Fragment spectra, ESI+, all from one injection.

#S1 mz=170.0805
large, >20%: [93.056 [C6H7N+•] 92.049 [C6H6N+] 170.080 [precursor]]
small, <20%: [124.075 [C7H10NO+] 70.064 [C4H8N+] 142.085 [C7H12NO2+] 110.059 [C6H8NO+] 101.949 96.043 [C5H6NO+] 82.064 [C5H8N+] 80.049 [C5H6N+] 65.038 [C5H5+] 98.059 [C5H8NO+] 153.069 55.054 [C4H7+] 96.080 [C6H10N+] 86.059 [C4H8NO+] 55.934 56.049 [C3H6N+] 134.059 [C8H8NO+] 79.054 [C6H7+] 115.053]
Call: Ion C8H12NO3+, likely [M+H]+ of C8H11NO3; structure open. Confidence 0.71. RT 5.3 min.
Candidates for C8H11NO3 [M+H]+, with the chance of each: pyridoxine, Cc1ncc(CO)c(CO)c1O: 12%; 2-hydroxy-1-[1-(2-hydroxyethyl)pyrrol-2-yl]ethanone, O=C(CO)c1cccn1CCO: 6%; 7-(hydroxymethyl)-2,3-dihydro-1H-pyrrolizine-1,2-diol, OCc1ccn2c1C(O)C(O)C2: 4%; other: 78%

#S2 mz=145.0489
large, >20%: [99.043 [C5H7O2+] 84.959 71.049 [C4H7O+] 56.964 53.038 [C4H5+] 83.012 [C4H3O2+] 55.017 [C3H3O+] 57.033 [C3H5O+]]
small, <20%: [81.033 [C5H5O+] 117.069 127.038 [C6H7O3+] 85.028 [C4H5O2+] 130.981 102.970 115.054 105.069 91.053 71.012 [C3H3O2+] 101.023 [C4H5O3+] 69.033 [C4H5O+] 145.049 [precursor] 130.077]
Call: Composition C6H9O4+; not identified further. Confidence 0.99. RT 5.4 min.

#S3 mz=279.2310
large, >20%: [81.069 [C6H9+] 67.054 [C5H7+] 95.085 [C7H11+] 109.100 [C8H13+] 149.022 84.959 93.069 [C7H9+]]
small, <20%: [69.069 [C5H9+] 57.069 [C4H9+] 55.054 [C4H7+] 107.085 [C8H11+] 121.100 [C9H13+] 79.053 [C6H7+] 279.230 [precursor] 123.116 [C9H15+] 131.001 112.990 137.132 [C10H17+] 71.085 [C5H11+] 83.085 [C6H11+] 219.056 135.116 [C10H15+]]
Call: Composition C18H31O2+; not identified further. Confidence 1.00. RT 5.4 min.

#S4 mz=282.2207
large, >20%: [282.221 [precursor] 134.095 [C9H12N+]]
small, <20%: [84.959 268.977 267.999 211.134 [C15H17N+•] 69.069 [C5H9+] 73.046 267.927 91.056 210.128 270.992 57.069 [C4H9+] 83.085 [C6H11+] 266.997 102.970 55.054 [C4H7+] 254.962 170.096 [C12H12N+] 56.964 95.084 [C7H11+]]
Call: Composition C20H28N+; not identified further. Class: Benzene and substituted derivatives. Confidence 0.98. RT 5.4 min.
Candidates for C20H27N [M+H]+, with the chance of each: N-phenyl-4-(2,4,4-trimethylpentan-2-yl)aniline, CC(C)(C)CC(C)(C)c1ccc(Nc2ccccc2)cc1: 14%; DBDPA, CC(C)(C)c1ccc(Nc2ccc(C(C)(C)C)cc2)cc1: 4%; other: 82%

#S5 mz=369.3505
large, >20%: [369.350 [precursor] 147.116 [C11H15+] 161.132 [C12H17+] 95.085 [C7H11+] 109.101 [C8H13+] 135.116 [C10H15+] 81.069 [C6H9+] 69.070 [C5H9+] 107.085 [C8H11+] 57.070 [C4H9+] 133.101 [C10H13+] 83.085 [C6H11+] 149.132 [C11H17+] 121.101 [C9H13+] 175.147 [C13H19+] 123.116 [C9H15+] 105.069 [C8H9+] 67.054 [C5H7+] 93.069 [C7H9+]]
small, <20%: [97.101 [C7H13+] 215.179 [C16H23+] 119.085 [C9H11+]]
Call: Composition C27H45+; not identified further. Confidence 1.00. RT 5.4 min.

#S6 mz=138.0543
large, >20%: [138.054 [precursor] 110.059 [C6H8NO+] 94.028 [C5H4NO+] 67.054 [C5H7+] 120.044 [C7H6NO+] 65.038 [C5H5+] 80.049 [C5H6N+] 92.049 [C6H6N+] 82.065 [C5H8N+] 96.044 [C5H6NO+] 94.064 [C6H8N+]]
small, <20%: [55.054 [C4H7+] 68.049 [C4H6N+] 53.038 [C4H5+] 95.048 [C6H7O+] 101.949 93.057 [C6H7N+•] 106.003 56.049 [C3H6N+] 126.054 67.041 110.096]
Call: Composition C7H8NO2+; not identified further. Confidence 1.00. RT 5.4 min.

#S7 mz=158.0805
large, >20%: [158.080 [precursor] 98.059 [C5H8NO+] 70.065 [C4H8N+] 84.044 [C4H6NO+] 56.049 [C3H6N+] 112.075 [C6H10NO+] 143.072 84.080 [C5H10N+] 112.112]
small, <20%: [84.959 102.054 [C4H8NO2+] 68.049 [C4H6N+] 69.069 [C5H9+] 71.049 [C4H7O+] 55.054 [C4H7+] 130.064 81.033 [C5H5O+] 56.964 57.069 [C4H9+] 100.075 [C5H10NO+] 58.065 [C3H8N+] 144.011]
Call: Composition C7H12NO3+; not identified further. Confidence 1.00. RT 5.4 min.

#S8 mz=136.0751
large, >20%: [91.053 [C7H7+] 136.075 [precursor] 84.959 85.962 56.964]
small, <20%: [80.049 [C5H6N+] 71.951 109.010 119.034 93.057 108.080 [C7H10N+] 95.048 [C6H7O+] 59.940 94.064 [C6H8N+] 79.054 [C6H7+] 80.057 118.065 [C8H8N+] 65.038 [C5H5+] 121.993 67.054 [C5H7+] 53.038 [C4H5+] 94.072]
Call: Composition C8H10NO+; not identified further. Confidence 0.98. RT 5.4 min.

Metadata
MS platform: Orbitrap Fusion Lumos
Study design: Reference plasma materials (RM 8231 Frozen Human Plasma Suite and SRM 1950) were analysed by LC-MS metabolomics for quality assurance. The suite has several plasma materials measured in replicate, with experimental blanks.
Method: C18 HSS T3, positive mode
Run type: blank
Data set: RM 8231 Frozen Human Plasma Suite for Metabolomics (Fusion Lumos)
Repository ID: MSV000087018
